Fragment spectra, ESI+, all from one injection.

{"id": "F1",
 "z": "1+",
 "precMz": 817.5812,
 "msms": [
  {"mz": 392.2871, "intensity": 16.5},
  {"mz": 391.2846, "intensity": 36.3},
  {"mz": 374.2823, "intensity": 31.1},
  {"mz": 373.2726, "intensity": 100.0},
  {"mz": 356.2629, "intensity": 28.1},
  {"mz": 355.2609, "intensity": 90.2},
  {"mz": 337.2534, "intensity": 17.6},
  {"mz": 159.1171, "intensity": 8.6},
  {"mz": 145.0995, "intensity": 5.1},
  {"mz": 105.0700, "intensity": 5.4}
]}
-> Ion formula C48H81O10+; adduct and structure open. Likely class: Steroids and steroid derivatives. Eluted at 5.2 min.
Assigned peaks: m/z 391.2846 C24H39O4+; m/z 373.2726 C24H37O3+; m/z 355.2609 C24H35O2+; m/z 105.0700 C8H9+

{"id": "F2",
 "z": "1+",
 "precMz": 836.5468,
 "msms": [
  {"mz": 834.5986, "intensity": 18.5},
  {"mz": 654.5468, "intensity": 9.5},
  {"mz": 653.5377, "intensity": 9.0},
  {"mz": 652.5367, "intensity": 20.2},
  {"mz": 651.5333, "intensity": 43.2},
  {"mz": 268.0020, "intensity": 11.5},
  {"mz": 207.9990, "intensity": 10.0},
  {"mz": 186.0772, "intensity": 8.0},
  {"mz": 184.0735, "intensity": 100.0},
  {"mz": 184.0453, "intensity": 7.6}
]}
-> Level 3: PS 40:6 | C46H78NO10P | [M+H]+. Eluted at 9.5 min.
Assigned peaks: m/z 651.5333 C43H71O4+; m/z 207.9990 C5H7NO6P+; m/z 184.0453 C4H10NO7+

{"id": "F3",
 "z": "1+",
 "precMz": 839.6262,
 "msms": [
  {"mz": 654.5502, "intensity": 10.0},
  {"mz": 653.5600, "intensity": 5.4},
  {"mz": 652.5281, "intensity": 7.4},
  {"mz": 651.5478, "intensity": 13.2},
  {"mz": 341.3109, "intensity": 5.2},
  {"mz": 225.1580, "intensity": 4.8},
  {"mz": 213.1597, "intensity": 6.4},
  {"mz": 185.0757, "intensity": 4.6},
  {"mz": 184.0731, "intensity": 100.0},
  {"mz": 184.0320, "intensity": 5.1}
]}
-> Likely formula C47H84NO8P ([M+NH4]+, ion C47H88N2O8P+). Likely class: Glycerophospholipids. Eluted at 9.6 min.
Assigned peaks: m/z 225.1580 C12H21N2O2+; m/z 213.1597 C11H21N2O2+; m/z 184.0731 C5H15NO4P+

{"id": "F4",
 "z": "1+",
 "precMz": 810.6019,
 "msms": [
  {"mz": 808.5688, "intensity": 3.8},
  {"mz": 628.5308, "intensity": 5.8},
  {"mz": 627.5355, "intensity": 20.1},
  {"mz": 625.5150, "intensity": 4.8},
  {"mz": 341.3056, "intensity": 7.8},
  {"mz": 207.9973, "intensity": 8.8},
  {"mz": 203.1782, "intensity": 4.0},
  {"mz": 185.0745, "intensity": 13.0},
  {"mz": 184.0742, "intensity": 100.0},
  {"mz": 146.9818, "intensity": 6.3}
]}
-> Likely formula C46H84NO8P ([M+H]+, ion C46H85NO8P+). Likely class: Glycerophospholipids. Eluted at 13.2 min.
Assigned peaks: m/z 203.1782 C15H23+; m/z 184.0742 C12H10NO+

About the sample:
Source: Mus musculus
Acquired on: maXis
Study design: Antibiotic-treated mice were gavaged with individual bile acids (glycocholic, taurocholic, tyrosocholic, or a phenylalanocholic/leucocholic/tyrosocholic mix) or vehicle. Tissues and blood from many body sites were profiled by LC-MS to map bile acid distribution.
Sample metadata: extract: methanol-water (7:3); background: antibiotic treated (ampicillin, vancomycin, neomycin, metronidazole); treatment: gavage of phenylalanocholic, leucocholic and tyrosocholic acid mix; material: gall bladder; health: healthy; method: C18 reverse phase, ESI positive, maXis Impact HD
Project: Antibiotic Mice All Tissue
